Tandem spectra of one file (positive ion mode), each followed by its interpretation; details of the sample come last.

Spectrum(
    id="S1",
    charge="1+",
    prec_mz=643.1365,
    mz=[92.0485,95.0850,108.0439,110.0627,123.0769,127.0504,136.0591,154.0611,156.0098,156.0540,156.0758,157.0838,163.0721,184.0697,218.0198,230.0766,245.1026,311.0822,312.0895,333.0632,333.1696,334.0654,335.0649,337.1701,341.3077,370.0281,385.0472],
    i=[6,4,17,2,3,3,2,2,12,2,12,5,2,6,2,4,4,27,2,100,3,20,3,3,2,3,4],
    ion=["C6H6N+","C7H11+","C6H6NO+","","","","","","C6H6NO2S+","","C6H10N3O2+","","","","","","","","","","","","","","","",""]
)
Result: Composition C24H28N8NaO8S2+; not identified further. Likely class: Benzene and substituted derivatives. Estimated probability 1.00. Elutes at 147 s.

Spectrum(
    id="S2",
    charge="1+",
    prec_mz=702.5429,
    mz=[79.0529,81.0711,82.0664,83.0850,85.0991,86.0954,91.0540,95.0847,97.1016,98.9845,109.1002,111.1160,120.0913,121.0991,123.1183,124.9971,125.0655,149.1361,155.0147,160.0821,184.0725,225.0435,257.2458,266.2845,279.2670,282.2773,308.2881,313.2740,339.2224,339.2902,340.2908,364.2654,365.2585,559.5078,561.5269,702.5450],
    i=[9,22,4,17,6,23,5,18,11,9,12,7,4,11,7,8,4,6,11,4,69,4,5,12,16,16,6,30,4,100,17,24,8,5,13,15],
    ion=["C6H7+","","","C6H11+","","C5H12N+","C7H7+","C7H11+","C7H13+","H4O4P+","C8H13+","C8H15+","","","","","","","","","","","C16H33O2+","C18H36N+","C19H35O+","C18H36NO+","","C19H37O3+","","C24H37N+•","","","","C37H67O3+","","precursor"]
)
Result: Composition C39H77NO7P+; not identified further. Likely class: Glycerophospholipids. Estimated probability 0.99. Elutes at 339 s.

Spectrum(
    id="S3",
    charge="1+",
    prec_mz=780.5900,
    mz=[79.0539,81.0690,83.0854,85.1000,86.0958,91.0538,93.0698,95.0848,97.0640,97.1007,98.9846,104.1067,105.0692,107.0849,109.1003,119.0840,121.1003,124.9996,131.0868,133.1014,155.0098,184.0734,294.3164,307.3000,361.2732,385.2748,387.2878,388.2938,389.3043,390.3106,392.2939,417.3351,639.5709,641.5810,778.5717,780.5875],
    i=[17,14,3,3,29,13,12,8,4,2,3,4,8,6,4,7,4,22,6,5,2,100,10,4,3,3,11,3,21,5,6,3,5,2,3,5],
    ion=["C6H7+","C6H9+","","","C5H12N+","C7H7+","C7H9+","C7H11+","","","","C5H14NO+","C8H9+","C8H11+","","","C9H13+","","","C10H13+","","","","C21H39O+","","","C25H39O3+","","C25H41O3+","","C27H38NO+","","C43H75O3+","","","precursor"]
)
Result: Tentative composition C45H83NO7P+. Likely class: Glycerophospholipids. Estimated probability 0.88. Elutes at 370 s.

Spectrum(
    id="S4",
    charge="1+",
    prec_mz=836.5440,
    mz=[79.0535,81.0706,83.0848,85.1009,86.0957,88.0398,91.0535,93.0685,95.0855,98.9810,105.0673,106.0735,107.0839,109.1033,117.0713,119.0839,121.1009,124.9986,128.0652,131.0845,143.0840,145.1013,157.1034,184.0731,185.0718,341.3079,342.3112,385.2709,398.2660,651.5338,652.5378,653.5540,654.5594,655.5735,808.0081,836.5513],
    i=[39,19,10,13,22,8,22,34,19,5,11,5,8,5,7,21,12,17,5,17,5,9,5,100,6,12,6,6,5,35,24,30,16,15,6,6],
    ion=["C6H7+","","C6H11+","C6H13+","","C3H6NO2+","C7H7+","C7H9+","C7H11+","","","","","","","","C9H13+","","","C10H11+","C11H11+","C11H13+","","","","C24H39N+•","","","","C43H71O4+","C39H75NO4P+","","","","",""]
)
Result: Lipid: PS 40:6 (C46H78NO10P, [M+H]+). Only the total of carbons and double bonds is known. Elutes at 417 s.

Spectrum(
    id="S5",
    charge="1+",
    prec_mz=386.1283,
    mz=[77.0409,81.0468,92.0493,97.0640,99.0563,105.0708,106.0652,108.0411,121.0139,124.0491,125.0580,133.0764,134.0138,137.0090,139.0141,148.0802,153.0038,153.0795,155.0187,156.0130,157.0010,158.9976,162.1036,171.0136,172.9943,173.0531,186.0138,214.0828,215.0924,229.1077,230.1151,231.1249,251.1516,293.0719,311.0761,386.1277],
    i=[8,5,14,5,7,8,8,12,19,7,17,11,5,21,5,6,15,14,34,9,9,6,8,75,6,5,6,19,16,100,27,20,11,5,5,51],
    ion=["C3H9S+","","C6H6N+","C6H9O+","","","C7H8N+","","C4HN4O+","C5H6N3O+","C5H7N3O+•","C8H9N2+","","C4HN4O2+","","","C4HN4O3+","","C4H3N4O3+","","","","","","","","","C11H10N4O+•","C11H11N4O+","C12H13N4O+","C12H14N4O+•","C14H17NO2+•","","","","precursor"]
)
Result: Likely formula C18H19N5O3S ([M+H]+, ion C18H20N5O3S+). Estimated probability 0.96. Elutes at 162 s.

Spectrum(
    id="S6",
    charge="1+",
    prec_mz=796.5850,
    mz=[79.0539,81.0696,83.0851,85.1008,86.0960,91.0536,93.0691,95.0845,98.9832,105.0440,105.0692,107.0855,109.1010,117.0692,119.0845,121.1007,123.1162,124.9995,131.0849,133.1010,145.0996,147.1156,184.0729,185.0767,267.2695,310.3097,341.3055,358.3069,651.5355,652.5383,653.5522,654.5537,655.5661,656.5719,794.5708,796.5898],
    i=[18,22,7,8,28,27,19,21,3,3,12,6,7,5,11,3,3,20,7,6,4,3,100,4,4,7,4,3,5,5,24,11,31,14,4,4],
    ion=["C6H7+","C6H9+","C6H11+","C6H13+","C5H12N+","C7H7+","C7H9+","C7H11+","","","C8H9+","C8H11+","C8H13+","C9H9+","C9H11+","","","","C10H11+","C10H13+","","","","","","C20H40NO+","","","C43H71O4+","C39H75NO4P+","","","C43H75O4+","","","precursor"]
)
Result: Composition C45H83NO8P+; not identified further. Likely class: Glycerophospholipids. Estimated probability 0.99. Elutes at 359 s.

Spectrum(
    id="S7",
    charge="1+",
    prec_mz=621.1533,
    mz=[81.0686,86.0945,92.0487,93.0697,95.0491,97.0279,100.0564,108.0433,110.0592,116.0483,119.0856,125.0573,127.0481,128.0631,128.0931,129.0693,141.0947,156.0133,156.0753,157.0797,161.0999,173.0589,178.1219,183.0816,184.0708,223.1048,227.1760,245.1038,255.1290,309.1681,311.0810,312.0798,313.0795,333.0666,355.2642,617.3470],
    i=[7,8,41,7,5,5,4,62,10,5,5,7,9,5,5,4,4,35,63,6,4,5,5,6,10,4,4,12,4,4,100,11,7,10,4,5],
    ion=["C6H9+","","C6H6N+","C7H9+","C6H7O+","C5H5O2+","","C6H6NO+","C6H8NO+","C8H6N+","C9H11+","","","","","C10H9+","","","C6H10N3O2+","","","","C11H16NO+","","","","","","","","","","","","",""]
)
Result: Composition C24H29N8O8S2+; not identified further. Likely class: Benzene and substituted derivatives. Estimated probability 0.99. Elutes at 149 s.

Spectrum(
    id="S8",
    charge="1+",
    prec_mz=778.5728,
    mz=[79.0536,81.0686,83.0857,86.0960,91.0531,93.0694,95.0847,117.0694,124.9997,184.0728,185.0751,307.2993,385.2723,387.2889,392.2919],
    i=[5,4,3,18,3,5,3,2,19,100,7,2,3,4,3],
    ion=["C6H7+","C6H9+","","C5H12N+","","C7H9+","","","","","","","","",""]
)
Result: Tentative composition C45H81NO7P+. Likely class: Glycerophospholipids. Estimated probability 0.89. Elutes at 284 s.

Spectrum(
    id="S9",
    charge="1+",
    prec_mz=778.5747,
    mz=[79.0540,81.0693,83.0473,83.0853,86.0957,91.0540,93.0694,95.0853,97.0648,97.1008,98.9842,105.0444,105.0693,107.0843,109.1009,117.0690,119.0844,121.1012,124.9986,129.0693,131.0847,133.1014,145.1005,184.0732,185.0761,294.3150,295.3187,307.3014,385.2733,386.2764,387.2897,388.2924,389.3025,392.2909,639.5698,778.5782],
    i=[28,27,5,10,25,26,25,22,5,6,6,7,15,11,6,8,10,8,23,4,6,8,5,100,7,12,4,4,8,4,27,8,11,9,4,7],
    ion=["C6H7+","C6H9+","","C6H11+","C5H12N+","C7H7+","C7H9+","C7H11+","C6H9O+","C7H13+","H4O4P+","","C8H9+","C8H11+","C8H13+","C9H9+","C9H11+","C9H13+","","C10H9+","C10H11+","C10H13+","C11H13+","","","C20H40N+","","","C25H37O3+","","","","C25H41O3+","","C43H75O3+","precursor"]
)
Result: Composition C45H81NO7P+; not identified further. Likely class: Glycerophospholipids. Estimated probability 0.91. Elutes at 364 s.

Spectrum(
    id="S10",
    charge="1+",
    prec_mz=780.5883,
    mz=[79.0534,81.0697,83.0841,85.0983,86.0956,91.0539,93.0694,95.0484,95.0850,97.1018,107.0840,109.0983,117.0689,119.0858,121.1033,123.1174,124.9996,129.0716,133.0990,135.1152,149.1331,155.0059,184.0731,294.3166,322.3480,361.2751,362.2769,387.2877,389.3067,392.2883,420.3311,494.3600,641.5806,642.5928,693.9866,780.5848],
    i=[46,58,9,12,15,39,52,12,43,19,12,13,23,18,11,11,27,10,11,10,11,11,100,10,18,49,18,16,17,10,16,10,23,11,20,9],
    ion=["C6H7+","C6H9+","","","C5H12N+","C7H7+","C7H9+","C6H7O+","C7H11+","","","","C9H9+","C9H11+","","","","","","","","","","","","C26H35N+•","","C25H39O3+","C28H39N+•","","","C25H53NO6P+","C43H77O3+","","","precursor"]
)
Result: Tentative composition C45H83NO7P+. Likely class: Glycerophospholipids. Estimated probability 0.58. Elutes at 415 s.

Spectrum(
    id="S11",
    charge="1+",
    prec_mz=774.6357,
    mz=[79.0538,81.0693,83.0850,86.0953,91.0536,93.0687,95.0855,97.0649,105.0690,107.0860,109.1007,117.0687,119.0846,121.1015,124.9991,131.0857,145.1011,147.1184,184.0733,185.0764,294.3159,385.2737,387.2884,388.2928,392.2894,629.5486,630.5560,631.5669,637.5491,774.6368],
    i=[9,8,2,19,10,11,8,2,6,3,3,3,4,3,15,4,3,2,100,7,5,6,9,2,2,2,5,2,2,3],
    ion=["C6H7+","C6H9+","","C5H12N+","C7H7+","C7H9+","C7H11+","","C8H9+","","","","C9H11+","","","C10H11+","","","","","C20H40N+","C25H37O3+","C25H39O3+","","","","C37H77NO4P+","","","precursor"]
)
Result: Level 3: PC O-36:1 | C44H88NO7P | [M+H]+. Elutes at 358 s.

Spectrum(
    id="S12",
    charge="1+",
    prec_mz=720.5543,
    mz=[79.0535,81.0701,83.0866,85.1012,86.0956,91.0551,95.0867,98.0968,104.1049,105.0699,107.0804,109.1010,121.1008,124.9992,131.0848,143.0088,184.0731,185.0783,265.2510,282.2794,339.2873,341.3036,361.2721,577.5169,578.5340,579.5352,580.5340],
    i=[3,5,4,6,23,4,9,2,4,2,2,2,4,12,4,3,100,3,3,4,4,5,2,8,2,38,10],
    ion=["","C6H9+","","C6H13+","C5H12N+","","","","","","","","C9H13+","","C10H11+","","","","","C18H36NO+","","C21H41O3+","","C37H69O4+","","C37H71O4+",""]
)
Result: Composition C39H79NO8P+; not identified further. Likely class: Glycerophospholipids. Estimated probability 1.00. Elutes at 360 s.

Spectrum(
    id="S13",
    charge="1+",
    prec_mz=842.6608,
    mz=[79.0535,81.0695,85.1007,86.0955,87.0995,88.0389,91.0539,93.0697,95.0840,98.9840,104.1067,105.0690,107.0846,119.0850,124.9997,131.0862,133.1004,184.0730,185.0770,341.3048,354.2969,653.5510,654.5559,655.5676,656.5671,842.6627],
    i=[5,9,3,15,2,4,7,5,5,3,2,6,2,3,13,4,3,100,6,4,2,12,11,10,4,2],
    ion=["C6H7+","C6H9+","","C5H12N+","","C3H6NO2+","C7H7+","C7H9+","","","","C8H9+","","","","","","","","","","","C39H77NO4P+","","","precursor"]
)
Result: Level 3: PC 40:2 | C48H92NO8P | [M+H]+. Sum composition; the individual chains are not resolved. Elutes at 377 s.

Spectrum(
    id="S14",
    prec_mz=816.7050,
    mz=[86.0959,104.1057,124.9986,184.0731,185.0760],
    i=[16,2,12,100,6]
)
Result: Unknown. Elutes at 216 s.

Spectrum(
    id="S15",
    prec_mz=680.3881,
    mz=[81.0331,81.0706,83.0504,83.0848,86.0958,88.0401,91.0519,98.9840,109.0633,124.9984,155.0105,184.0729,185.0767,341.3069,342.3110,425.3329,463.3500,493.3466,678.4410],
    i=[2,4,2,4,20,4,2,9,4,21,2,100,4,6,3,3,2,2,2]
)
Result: Unknown. Elutes at 202 s.

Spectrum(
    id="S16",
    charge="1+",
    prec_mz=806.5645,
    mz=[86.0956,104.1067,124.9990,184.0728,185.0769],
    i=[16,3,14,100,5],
    ion=["C5H12N+","","","",""]
)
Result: Likely formula C46H80NO8P ([M+H]+, ion C46H81NO8P+). Likely class: Glycerophospholipids. Estimated probability 0.93. Elutes at 245 s.

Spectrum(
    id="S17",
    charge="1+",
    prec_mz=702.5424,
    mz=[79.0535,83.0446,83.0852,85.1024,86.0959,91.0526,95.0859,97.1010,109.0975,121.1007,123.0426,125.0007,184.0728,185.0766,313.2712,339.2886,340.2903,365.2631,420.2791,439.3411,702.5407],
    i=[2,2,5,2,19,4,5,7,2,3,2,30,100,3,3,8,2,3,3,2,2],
    ion=["","","C6H11+","","C5H12N+","","C7H11+","C7H13+","","","","","","","","C21H39O3+","","","","","precursor"]
)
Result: Composition C39H77NO7P+; not identified further. Likely class: Glycerophospholipids. Estimated probability 0.97. Elutes at 306 s.

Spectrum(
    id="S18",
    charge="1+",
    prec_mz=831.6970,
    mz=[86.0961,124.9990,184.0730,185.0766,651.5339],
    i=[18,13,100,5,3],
    ion=["C5H12N+","","","",""]
)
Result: Composition C47H96N2O7P+; not identified further. This ion alone may not settle the call. Estimated probability 0.91. Elutes at 330 s.

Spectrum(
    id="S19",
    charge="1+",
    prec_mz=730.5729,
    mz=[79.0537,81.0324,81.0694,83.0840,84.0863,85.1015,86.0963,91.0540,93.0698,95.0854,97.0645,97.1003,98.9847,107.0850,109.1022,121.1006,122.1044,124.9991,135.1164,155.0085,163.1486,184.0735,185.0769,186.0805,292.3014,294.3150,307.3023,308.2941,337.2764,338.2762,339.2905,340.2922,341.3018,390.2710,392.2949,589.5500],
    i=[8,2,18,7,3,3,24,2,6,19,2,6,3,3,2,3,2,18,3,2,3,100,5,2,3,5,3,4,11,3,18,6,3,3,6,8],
    ion=["C6H7+","","C6H9+","","","","C5H12N+","","C7H9+","C7H11+","","C7H13+","","","","","","","","","","","","","","C20H40N+","","","C24H35N+•","","C24H37N+•","","","","C27H38NO+","C39H73O3+"]
)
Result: Composition C41H81NO7P+; not identified further. Likely class: Glycerophospholipids. Estimated probability 0.99. Elutes at 376 s.

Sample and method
Mass spectrometer: maXis
Study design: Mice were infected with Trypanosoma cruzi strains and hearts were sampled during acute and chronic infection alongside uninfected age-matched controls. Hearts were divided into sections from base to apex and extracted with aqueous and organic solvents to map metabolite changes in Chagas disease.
This injection: run type: blank
Dataset: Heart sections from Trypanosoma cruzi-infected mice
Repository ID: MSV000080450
